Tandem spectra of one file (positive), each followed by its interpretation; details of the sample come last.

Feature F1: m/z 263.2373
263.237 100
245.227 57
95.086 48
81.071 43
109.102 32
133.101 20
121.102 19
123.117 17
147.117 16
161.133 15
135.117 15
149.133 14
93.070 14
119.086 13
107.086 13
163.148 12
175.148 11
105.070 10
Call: The ion is C18H31O+. Possibly formed in the source. (p = 1.00). It comes off at 550 s.
Fragment ions: 263.237 C18H31O+ (precursor); 245.227 C18H29+ (H2O lost); 175.148 C13H19+ (C5H12O lost); 163.148 C12H19+; 161.133 C12H17+; 149.133 C11H17+; 147.117 C11H15+; 135.117 C10H15+; 133.101 C10H13+; 123.117 C9H15+; 121.102 C9H13+; 119.086 C9H11+; 109.102 C8H13+; 107.086 C8H11+; 105.070 C8H9+; 95.086 C7H11+; 93.070 C7H9+; 81.071 C6H9+

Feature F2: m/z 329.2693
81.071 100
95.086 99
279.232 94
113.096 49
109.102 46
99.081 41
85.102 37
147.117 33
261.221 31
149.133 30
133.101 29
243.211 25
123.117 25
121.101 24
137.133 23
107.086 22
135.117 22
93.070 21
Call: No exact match. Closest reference: FA 18:1;O2 ([M+H]+ 315.2530), shifted by +14.0157 (+CH2). So [M+H]+ of C19H36O4. Reads as one more CH2 (methylated form or homolog). The link is tentative. It comes off at 565 s.
Fragment ions: 279.232 C18H31O2+ (CH6O2 lost); 261.221 C18H29O+ (CH8O3 lost); 243.211 C18H27+ (CH10O4 lost); 149.133 C11H17+; 147.117 C11H15+; 137.133 C10H17+; 135.117 C10H15+; 133.101 C10H13+; 123.117 C9H15+; 121.101 C9H13+; 113.096 C7H13O+; 109.102 C8H13+; 107.086 C8H11+; 99.081 C6H11O+; 95.086 C7H11+; 93.070 C7H9+; 85.102 C6H13+; 81.071 C6H9+

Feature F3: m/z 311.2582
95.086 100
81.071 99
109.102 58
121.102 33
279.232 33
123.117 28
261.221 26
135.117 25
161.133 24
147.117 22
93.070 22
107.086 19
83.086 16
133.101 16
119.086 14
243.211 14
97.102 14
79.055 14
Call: The ion is C19H35O3+. (p = 1.00). It comes off at 552 s.
Fragment ions: 279.232 C18H31O2+ (CH4O lost); 261.221 C18H29O+ (CH6O2 lost); 243.211 C18H27+ (CH8O3 lost); 161.133 C12H17+; 147.117 C11H15+; 135.117 C10H15+; 133.101 C10H13+; 123.117 C9H15+; 121.102 C9H13+; 119.086 C9H11+; 109.102 C8H13+; 107.086 C8H11+; 97.102 C7H13+; 95.086 C7H11+; 93.070 C7H9+; 83.086 C6H11+; 81.071 C6H9+; 79.055 C6H7+

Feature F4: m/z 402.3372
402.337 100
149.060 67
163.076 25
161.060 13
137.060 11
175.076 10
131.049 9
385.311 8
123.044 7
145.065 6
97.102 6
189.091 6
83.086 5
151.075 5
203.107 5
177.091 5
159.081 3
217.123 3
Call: The ion is C26H44NO2+. (p = 0.99). It comes off at 560 s.
Fragment ions: 402.337 C26H44NO2+ (precursor); 385.311 C26H41O2+ (NH3 lost); 217.123 C14H17O2+; 203.107 C13H15O2+; 189.091 C12H13O2+; 177.091 C11H13O2+; 175.076 C11H11O2+; 163.076 C10H11O2+; 161.060 C10H9O2+; 159.081 C11H11O+; 151.075 C9H11O2+; 149.060 C9H9O2+; 145.065 C10H9O+; 137.060 C8H9O2+; 131.049 C9H7O+; 123.044 C7H7O2+; 97.102 C7H13+; 83.086 C6H11+

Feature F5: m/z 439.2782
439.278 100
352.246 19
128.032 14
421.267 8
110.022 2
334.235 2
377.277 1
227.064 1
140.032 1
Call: Likely formula C21H40N2O6 ([M+Na]+, ion C21H40N2NaO6+). (p = 0.99). It comes off at 543 s.
Possible structures for C21H40N2O6 [M+Na]+ (probability): CCCCCCCCCCCCCC(O)CC(=O)NCC(=O)NC(CO)C(=O)O (in silico) (0.07); CC(C)CCCCCCCCCCC(O)CC(=O)NCC(=O)NC(CO)C(=O)O (in silico) (0.05); something else (0.88)
Fragment ions: 439.278 C21H40N2NaO6+ (precursor); 421.267 C21H38N2NaO5+ (H2O lost); 377.277 C20H38N2NaO3+ (CH2O3 lost); 352.246 C18H35NNaO4+ (C3H5NO2 lost); 334.235 C18H33NNaO3+; 227.064 C7H12N2NaO5+; 128.032 C3H7NNaO3+; 110.022 C3H5NNaO2+

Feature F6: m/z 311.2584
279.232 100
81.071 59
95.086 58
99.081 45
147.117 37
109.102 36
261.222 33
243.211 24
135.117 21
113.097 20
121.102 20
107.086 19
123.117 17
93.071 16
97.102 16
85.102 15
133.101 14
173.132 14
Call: The ion is C19H35O3+. (p = 1.00). It comes off at 565 s.
Fragment ions: 279.232 C18H31O2+ (CH4O lost); 261.222 C18H29O+ (CH6O2 lost); 243.211 C18H27+ (CH8O3 lost); 147.117 C11H15+; 135.117 C10H15+; 133.101 C10H13+; 123.117 C9H15+; 121.102 C9H13+; 113.097 C7H13O+; 109.102 C8H13+; 107.086 C8H11+; 99.081 C6H11O+; 97.102 C7H13+; 95.086 C7H11+; 93.071 C7H9+; 85.102 C6H13+; 81.071 C6H9+

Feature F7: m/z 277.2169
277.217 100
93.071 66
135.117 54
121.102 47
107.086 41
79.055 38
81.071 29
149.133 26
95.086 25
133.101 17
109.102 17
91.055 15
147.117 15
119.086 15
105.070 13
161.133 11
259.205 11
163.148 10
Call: The ion is C18H29O2+. Possibly formed in the source. (p = 1.00). It comes off at 540 s.
Fragment ions: 277.217 C18H29O2+ (precursor); 259.205 C18H27O+ (H2O lost); 163.148 C12H19+; 161.133 C12H17+; 149.133 C11H17+; 147.117 C11H15+; 135.117 C10H15+; 133.101 C10H13+; 121.102 C9H13+; 119.086 C9H11+; 109.102 C8H13+; 107.086 C8H11+; 105.070 C8H9+; 95.086 C7H11+; 93.071 C7H9+; 91.055 C7H7+; 81.071 C6H9+; 79.055 C6H7+

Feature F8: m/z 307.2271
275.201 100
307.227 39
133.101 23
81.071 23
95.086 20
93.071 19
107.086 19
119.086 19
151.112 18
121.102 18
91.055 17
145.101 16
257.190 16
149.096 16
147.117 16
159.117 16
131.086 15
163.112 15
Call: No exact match. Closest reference: FA 18:2;O3 ([M+H-2H2O]+ 293.2111), shifted by +14.0157 (+CH2). That gives C19H31O3+. Likely change: one more CH2 (methylated form or homolog). The link is tentative. It comes off at 559 s.
Fragment ions: 307.227 C19H31O3+ (precursor); 275.201 C18H27O2+ (CH4O lost); 257.190 C18H25O+ (CH6O2 lost); 163.112 C11H15O+; 159.117 C12H15+; 151.112 C10H15O+; 149.096 C10H13O+; 147.117 C11H15+; 145.101 C11H13+; 133.101 C10H13+; 131.086 C10H11+; 121.102 C9H13+; 119.086 C9H11+; 107.086 C8H11+; 95.086 C7H11+; 93.071 C7H9+; 91.055 C7H7+; 81.071 C6H9+

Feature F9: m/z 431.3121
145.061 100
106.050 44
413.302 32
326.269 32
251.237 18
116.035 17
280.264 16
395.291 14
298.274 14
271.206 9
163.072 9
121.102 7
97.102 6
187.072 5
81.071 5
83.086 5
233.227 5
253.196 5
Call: Likely formula C22H42N2O6 ([M+H]+, ion C22H43N2O6+). Likely class: Carboxylic acids and derivatives. (p = 0.97). It comes off at 562 s.
Possible structures for C22H42N2O6 [M+H]+ (probability): N-3-hydroxy-13-methyl-hexadecanoyl glycyl-serine, CC(C)CCCCCCCCCCCC(O)CC(=O)NCC(=O)NC(CO)C(=O)O (0.30); CCCCCCCCCCCCCCC(O)CC(=O)NCC(=O)NC(CO)C(=O)O (in silico) (0.03); CCCC(C)CCCCCCCCCC(O)CC(=O)NCC(=O)NC(CO)C(=O)O (0.03); something else (0.64)
Fragment ions: 413.302 C22H41N2O5+ (H2O lost); 395.291 C22H39N2O4+ (2 H2O lost); 326.269 C19H36NO3+; 298.274 C18H36NO2+; 280.264 C18H34NO+; 271.206 C19H27O+; 253.196 C19H25+; 251.237 C17H31O+; 233.227 C17H29+; 187.072 C7H11N2O4+; 163.072 C5H11N2O4+; 145.061 C5H9N2O3+; 121.102 C9H13+; 116.035 C4H6NO3+; 106.050 C3H8NO3+; 97.102 C7H13+; 83.086 C6H11+; 81.071 C6H9+

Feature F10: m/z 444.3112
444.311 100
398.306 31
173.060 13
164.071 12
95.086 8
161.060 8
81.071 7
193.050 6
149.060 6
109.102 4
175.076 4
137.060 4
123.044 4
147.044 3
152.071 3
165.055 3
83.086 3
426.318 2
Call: The ion is C27H42NO4+. (p = 0.97). It comes off at 540 s.
Fragment ions: 444.311 C27H42NO4+ (precursor); 398.306 C26H40NO2+ (CH2O2 lost); 193.050 C10H9O4+; 175.076 C11H11O2+; 173.060 C11H9O2+; 165.055 C9H9O3+; 164.071 C9H10NO2+; 161.060 C10H9O2+; 152.071 C8H10NO2+; 149.060 C9H9O2+; 147.044 C9H7O2+; 137.060 C8H9O2+; 123.044 C7H7O2+; 109.102 C8H13+; 95.086 C7H11+; 83.086 C6H11+; 81.071 C6H9+

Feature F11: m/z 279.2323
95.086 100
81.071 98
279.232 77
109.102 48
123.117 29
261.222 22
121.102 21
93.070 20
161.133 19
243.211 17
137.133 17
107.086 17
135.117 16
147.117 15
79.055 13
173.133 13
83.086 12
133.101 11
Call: The ion is C18H31O2+. (p = 1.00). It comes off at 556 s.
Fragment ions: 279.232 C18H31O2+ (precursor); 261.222 C18H29O+ (H2O lost); 243.211 C18H27+ (2 H2O lost); 161.133 C12H17+; 147.117 C11H15+; 137.133 C10H17+; 135.117 C10H15+; 133.101 C10H13+; 123.117 C9H15+; 121.102 C9H13+; 109.102 C8H13+; 107.086 C8H11+; 95.086 C7H11+; 93.070 C7H9+; 83.086 C6H11+; 81.071 C6H9+; 79.055 C6H7+

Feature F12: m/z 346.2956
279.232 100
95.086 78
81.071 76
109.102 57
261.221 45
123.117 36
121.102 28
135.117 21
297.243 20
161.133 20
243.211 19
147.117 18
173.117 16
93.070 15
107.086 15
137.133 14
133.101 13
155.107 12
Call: Likely formula C19H36O4 ([M+NH4]+, ion C19H40NO4+). (p = 0.98). It comes off at 552 s.
Fragment ions: 297.243 C18H33O3+ (CH7NO lost); 279.232 C18H31O2+ (CH9NO2 lost); 261.221 C18H29O+ (CH11NO3 lost); 243.211 C18H27+; 173.117 C9H17O3+; 161.133 C12H17+; 155.107 C9H15O2+; 147.117 C11H15+; 137.133 C10H17+; 135.117 C10H15+; 133.101 C10H13+; 123.117 C9H15+; 121.102 C9H13+; 109.102 C8H13+; 107.086 C8H11+; 95.086 C7H11+; 93.070 C7H9+; 81.071 C6H9+

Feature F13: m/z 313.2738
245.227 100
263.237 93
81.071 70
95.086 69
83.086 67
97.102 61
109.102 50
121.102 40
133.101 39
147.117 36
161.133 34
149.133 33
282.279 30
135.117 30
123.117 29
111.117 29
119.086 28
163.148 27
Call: The ion is C19H37O3+. (p = 1.00). It comes off at 549 s.
Fragment ions: 263.237 C18H31O+ (CH6O2 lost); 245.227 C18H29+ (CH8O3 lost); 163.148 C12H19+; 161.133 C12H17+; 149.133 C11H17+; 147.117 C11H15+; 135.117 C10H15+; 133.101 C10H13+; 123.117 C9H15+; 121.102 C9H13+; 119.086 C9H11+; 111.117 C8H15+; 109.102 C8H13+; 97.102 C7H13+; 95.086 C7H11+; 83.086 C6H11+; 81.071 C6H9+

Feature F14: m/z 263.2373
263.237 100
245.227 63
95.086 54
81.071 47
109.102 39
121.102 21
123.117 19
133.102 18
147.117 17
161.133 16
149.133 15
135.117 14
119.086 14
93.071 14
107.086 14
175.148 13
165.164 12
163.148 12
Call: The ion is C18H31O+. (p = 1.00). It comes off at 569 s.
Fragment ions: 263.237 C18H31O+ (precursor); 245.227 C18H29+ (H2O lost); 175.148 C13H19+ (C5H12O lost); 165.164 C12H21+ (C6H10O lost); 163.148 C12H19+; 161.133 C12H17+; 149.133 C11H17+; 147.117 C11H15+; 135.117 C10H15+; 133.102 C10H13+; 123.117 C9H15+; 121.102 C9H13+; 119.086 C9H11+; 109.102 C8H13+; 107.086 C8H11+; 95.086 C7H11+; 93.071 C7H9+; 81.071 C6H9+

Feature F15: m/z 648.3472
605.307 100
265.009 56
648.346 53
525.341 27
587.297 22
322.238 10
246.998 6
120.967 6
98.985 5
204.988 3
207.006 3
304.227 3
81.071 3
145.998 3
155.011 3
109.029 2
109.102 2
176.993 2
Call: Unassigned. It comes off at 560 s.

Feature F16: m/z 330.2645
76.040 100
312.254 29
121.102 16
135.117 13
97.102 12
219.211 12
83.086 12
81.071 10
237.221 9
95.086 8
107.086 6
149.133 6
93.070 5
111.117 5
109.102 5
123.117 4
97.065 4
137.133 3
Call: C18H35NO4, seen as [M+H]+. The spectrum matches 3-hydroxyhexadecanoyl glycine, CCCCCCCCCCCCCC(O)CC(=O)NCC(=O)O (MSI level 2). Branching and double-bond position are not determined by this spectrum. It comes off at 566 s.
Fragment ions: 312.254 C18H34NO3+ (H2O lost); 237.221 C16H29O+ (C2H7NO3 lost); 219.211 C16H27+; 149.133 C11H17+; 137.133 C10H17+; 135.117 C10H15+; 123.117 C9H15+; 121.102 C9H13+; 111.117 C8H15+; 109.102 C8H13+; 107.086 C8H11+; 97.102 C7H13+; 97.065 C6H9O+; 95.086 C7H11+; 93.070 C7H9+; 83.086 C6H11+; 81.071 C6H9+; 76.040 C2H6NO2+

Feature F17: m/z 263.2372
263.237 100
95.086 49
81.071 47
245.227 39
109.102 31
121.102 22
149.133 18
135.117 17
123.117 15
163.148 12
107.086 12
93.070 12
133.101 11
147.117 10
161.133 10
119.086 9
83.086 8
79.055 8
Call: The ion is C18H31O+. Likely class: Fatty Acyls. (p = 1.00). It comes off at 564 s.
Fragment ions: 263.237 C18H31O+ (precursor); 245.227 C18H29+ (H2O lost); 163.148 C12H19+; 161.133 C12H17+; 149.133 C11H17+; 147.117 C11H15+; 135.117 C10H15+; 133.101 C10H13+; 123.117 C9H15+; 121.102 C9H13+; 119.086 C9H11+; 109.102 C8H13+; 107.086 C8H11+; 95.086 C7H11+; 93.070 C7H9+; 83.086 C6H11+; 81.071 C6H9+; 79.055 C6H7+

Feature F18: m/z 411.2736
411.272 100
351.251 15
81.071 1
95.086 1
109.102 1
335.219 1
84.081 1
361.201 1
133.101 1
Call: Likely formula C21H40O6 ([M+Na]+, ion C21H40NaO6+). (p = 0.99). It comes off at 539 s.
Fragment ions: 411.272 C21H40NaO6+ (precursor); 351.251 C19H36NaO4+ (C2H4O2 lost); 335.219 C18H32NaO4+ (C3H8O2 lost); 109.102 C8H13+; 95.086 C7H11+; 81.071 C6H9+

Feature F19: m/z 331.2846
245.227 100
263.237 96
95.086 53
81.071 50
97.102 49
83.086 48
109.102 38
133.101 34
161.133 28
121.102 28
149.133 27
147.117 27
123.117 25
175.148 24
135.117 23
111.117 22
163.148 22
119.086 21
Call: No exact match. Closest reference: Neodihydroprotolichesterinic acid, CC1C(=O)OC(CCCCCCCCCC(C)(C)C)C1C(=O)O ([M+H]+ 327.2530), shifted by +4.0313 (+H4). Likely C19H38O4, observed as [M+H]+. The formula is firmer than the structure. It comes off at 557 s.
Fragment ions: 263.237 C18H31O+ (CH8O3 lost); 245.227 C18H29+ (CH10O4 lost); 175.148 C13H19+; 163.148 C12H19+; 161.133 C12H17+; 147.117 C11H15+; 135.117 C10H15+; 133.101 C10H13+; 123.117 C9H15+; 121.102 C9H13+; 119.086 C9H11+; 111.117 C8H15+; 109.102 C8H13+; 97.102 C7H13+; 95.086 C7H11+; 83.086 C6H11+; 81.071 C6H9+

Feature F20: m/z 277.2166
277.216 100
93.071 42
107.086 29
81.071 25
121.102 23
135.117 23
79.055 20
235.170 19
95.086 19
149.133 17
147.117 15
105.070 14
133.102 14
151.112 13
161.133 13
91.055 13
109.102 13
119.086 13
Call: The ion is C18H29O2+. (p = 1.00). It comes off at 569 s.
Fragment ions: 277.216 C18H29O2+ (precursor); 235.170 C15H23O2+ (C3H6 lost); 161.133 C12H17+; 151.112 C10H15O+; 149.133 C11H17+; 147.117 C11H15+; 135.117 C10H15+; 133.102 C10H13+; 121.102 C9H13+; 119.086 C9H11+; 109.102 C8H13+; 107.086 C8H11+; 105.070 C8H9+; 95.086 C7H11+; 93.071 C7H9+; 91.055 C7H7+; 81.071 C6H9+; 79.055 C6H7+

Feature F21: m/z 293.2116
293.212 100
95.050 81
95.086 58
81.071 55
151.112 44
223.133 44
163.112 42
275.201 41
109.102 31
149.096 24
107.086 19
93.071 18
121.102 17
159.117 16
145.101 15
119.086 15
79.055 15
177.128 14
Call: The ion is C18H29O3+. (p = 1.00). It comes off at 540 s.
Fragment ions: 293.212 C18H29O3+ (precursor); 275.201 C18H27O2+ (H2O lost); 223.133 C13H19O3+ (C5H10 lost); 177.128 C12H17O+; 163.112 C11H15O+; 159.117 C12H15+; 151.112 C10H15O+; 149.096 C10H13O+; 145.101 C11H13+; 121.102 C9H13+; 119.086 C9H11+; 109.102 C8H13+; 107.086 C8H11+; 95.086 C7H11+; 95.050 C6H7O+; 93.071 C7H9+; 81.071 C6H9+; 79.055 C6H7+

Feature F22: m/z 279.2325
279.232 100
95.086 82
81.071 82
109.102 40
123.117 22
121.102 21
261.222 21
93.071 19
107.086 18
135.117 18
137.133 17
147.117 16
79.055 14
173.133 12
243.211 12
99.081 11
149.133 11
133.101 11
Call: [M+H]+ of FA 18:3, C18H30O2; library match, given at the level the spectrum supports. It comes off at 568 s.
Fragment ions: 279.232 C18H31O2+ (precursor); 261.222 C18H29O+ (H2O lost); 243.211 C18H27+ (2 H2O lost); 149.133 C11H17+; 147.117 C11H15+; 137.133 C10H17+; 135.117 C10H15+; 133.101 C10H13+; 123.117 C9H15+; 121.102 C9H13+; 109.102 C8H13+; 107.086 C8H11+; 95.086 C7H11+; 93.071 C7H9+; 81.071 C6H9+; 79.055 C6H7+

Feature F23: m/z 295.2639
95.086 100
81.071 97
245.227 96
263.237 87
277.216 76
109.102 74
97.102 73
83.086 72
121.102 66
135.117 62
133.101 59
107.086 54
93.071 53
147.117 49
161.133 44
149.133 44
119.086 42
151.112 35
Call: The ion is C19H35O2+. (p = 1.00). It comes off at 558 s.
Fragment ions: 263.237 C18H31O+ (CH4O lost); 245.227 C18H29+ (CH6O2 lost); 161.133 C12H17+; 151.112 C10H15O+; 149.133 C11H17+; 147.117 C11H15+; 135.117 C10H15+; 133.101 C10H13+; 121.102 C9H13+; 119.086 C9H11+; 109.102 C8H13+; 107.086 C8H11+; 97.102 C7H13+; 95.086 C7H11+; 93.071 C7H9+; 83.086 C6H11+; 81.071 C6H9+

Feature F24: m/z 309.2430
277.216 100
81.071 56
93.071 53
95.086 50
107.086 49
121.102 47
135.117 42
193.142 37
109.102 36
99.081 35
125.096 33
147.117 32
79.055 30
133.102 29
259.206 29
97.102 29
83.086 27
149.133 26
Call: The ion is C19H33O3+. Likely class: Fatty Acyls. (p = 1.00). It comes off at 546 s.
Fragment ions: 277.216 C18H29O2+ (CH4O lost); 259.206 C18H27O+ (CH6O2 lost); 149.133 C11H17+; 147.117 C11H15+; 135.117 C10H15+; 133.102 C10H13+; 125.096 C8H13O+; 121.102 C9H13+; 109.102 C8H13+; 107.086 C8H11+; 99.081 C6H11O+; 97.102 C7H13+; 95.086 C7H11+; 93.071 C7H9+; 83.086 C6H11+; 81.071 C6H9+; 79.055 C6H7+

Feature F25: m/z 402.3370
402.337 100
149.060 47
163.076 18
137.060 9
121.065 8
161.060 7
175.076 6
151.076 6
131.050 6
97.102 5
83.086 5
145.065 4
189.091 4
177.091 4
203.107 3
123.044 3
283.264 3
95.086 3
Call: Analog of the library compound (CCCCCCCCCCCCCCCCCCNC(C(=O)O)c1ccccc1); mass difference -2.0157, -H2. That gives C26H43NO2 ([M+H]+). The link is tentative. It comes off at 569 s.
Fragment ions: 402.337 C26H44NO2+ (precursor); 189.091 C12H13O2+; 177.091 C11H13O2+; 175.076 C11H11O2+; 163.076 C10H11O2+; 161.060 C10H9O2+; 151.076 C9H11O2+; 149.060 C9H9O2+; 145.065 C10H9O+; 137.060 C8H9O2+; 131.050 C9H7O+; 123.044 C7H7O2+; 121.065 C8H9O+; 95.086 C7H11+; 83.086 C6H11+

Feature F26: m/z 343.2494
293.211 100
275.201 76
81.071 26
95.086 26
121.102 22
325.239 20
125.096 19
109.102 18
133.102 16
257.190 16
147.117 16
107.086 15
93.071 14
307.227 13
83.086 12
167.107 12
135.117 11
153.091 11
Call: Likely formula C19H34O5 ([M+H]+, ion C19H35O5+). (p = 0.89). It comes off at 542 s.
Possible structures for C19H34O5 [M+H]+ (probability): 13-Hydroxy-9-methoxy-10-oxo-11-octadecenoic acid, CCCCCC(O)C=CC(=O)C(CCCCCCCC(=O)O)OC (0.09); something else (0.91)
Fragment ions: 325.239 C19H33O4+ (H2O lost); 307.227 C19H31O3+ (2 H2O lost); 293.211 C18H29O3+ (CH6O2 lost); 275.201 C18H27O2+ (CH8O3 lost); 257.190 C18H25O+ (CH10O4 lost); 167.107 C10H15O2+; 153.091 C9H13O2+; 147.117 C11H15+; 135.117 C10H15+; 133.102 C10H13+; 125.096 C8H13O+; 121.102 C9H13+; 109.102 C8H13+; 107.086 C8H11+; 95.086 C7H11+; 93.071 C7H9+; 83.086 C6H11+; 81.071 C6H9+

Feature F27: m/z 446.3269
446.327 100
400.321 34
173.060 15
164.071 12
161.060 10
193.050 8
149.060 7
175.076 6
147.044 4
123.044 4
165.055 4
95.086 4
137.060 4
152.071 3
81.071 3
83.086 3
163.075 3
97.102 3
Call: The ion is C27H44NO4+. (p = 0.97). It comes off at 557 s.
Fragment ions: 446.327 C27H44NO4+ (precursor); 400.321 C26H42NO2+ (CH2O2 lost); 193.050 C10H9O4+; 175.076 C11H11O2+; 173.060 C11H9O2+; 165.055 C9H9O3+; 164.071 C9H10NO2+; 163.075 C10H11O2+; 161.060 C10H9O2+; 152.071 C8H10NO2+; 149.060 C9H9O2+; 147.044 C9H7O2+; 137.060 C8H9O2+; 123.044 C7H7O2+; 97.102 C7H13+; 95.086 C7H11+; 83.086 C6H11+; 81.071 C6H9+

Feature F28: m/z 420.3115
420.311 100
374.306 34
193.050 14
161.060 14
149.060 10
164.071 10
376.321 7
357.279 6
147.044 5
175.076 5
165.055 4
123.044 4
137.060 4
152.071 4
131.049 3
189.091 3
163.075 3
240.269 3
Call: The ion is C25H42NO4+. (p = 0.99). It comes off at 550 s.
Fragment ions: 420.311 C25H42NO4+ (precursor); 376.321 C24H42NO2+ (CO2 lost); 374.306 C24H40NO2+ (CH2O2 lost); 357.279 C24H37O2+ (CH5NO2 lost); 240.269 C16H34N+; 193.050 C10H9O4+; 189.091 C12H13O2+; 175.076 C11H11O2+; 165.055 C9H9O3+; 164.071 C9H10NO2+; 163.075 C10H11O2+; 161.060 C10H9O2+; 152.071 C8H10NO2+; 149.060 C9H9O2+; 147.044 C9H7O2+; 137.060 C8H9O2+; 131.049 C9H7O+; 123.044 C7H7O2+

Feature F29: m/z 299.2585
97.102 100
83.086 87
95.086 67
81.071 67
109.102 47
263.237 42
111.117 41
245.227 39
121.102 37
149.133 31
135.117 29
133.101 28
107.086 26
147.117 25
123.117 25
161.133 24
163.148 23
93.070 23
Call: The ion is C18H35O3+. (p = 1.00). It comes off at 564 s.
Fragment ions: 263.237 C18H31O+ (2 H2O lost); 245.227 C18H29+ (3 H2O lost); 163.148 C12H19+; 161.133 C12H17+; 149.133 C11H17+; 147.117 C11H15+; 135.117 C10H15+; 133.101 C10H13+; 123.117 C9H15+; 121.102 C9H13+; 111.117 C8H15+; 109.102 C8H13+; 107.086 C8H11+; 97.102 C7H13+; 95.086 C7H11+; 93.070 C7H9+; 83.086 C6H11+; 81.071 C6H9+

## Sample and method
Organism or sample type: Mus musculus
MS platform: Q Exactive
Preparation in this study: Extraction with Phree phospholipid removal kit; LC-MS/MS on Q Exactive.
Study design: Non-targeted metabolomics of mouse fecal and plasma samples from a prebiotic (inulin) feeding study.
Treatment: inulin prebiotic
Extract: Phree phospholipid removal kit
Material: feces
Study: Plasma and Fecal Samples
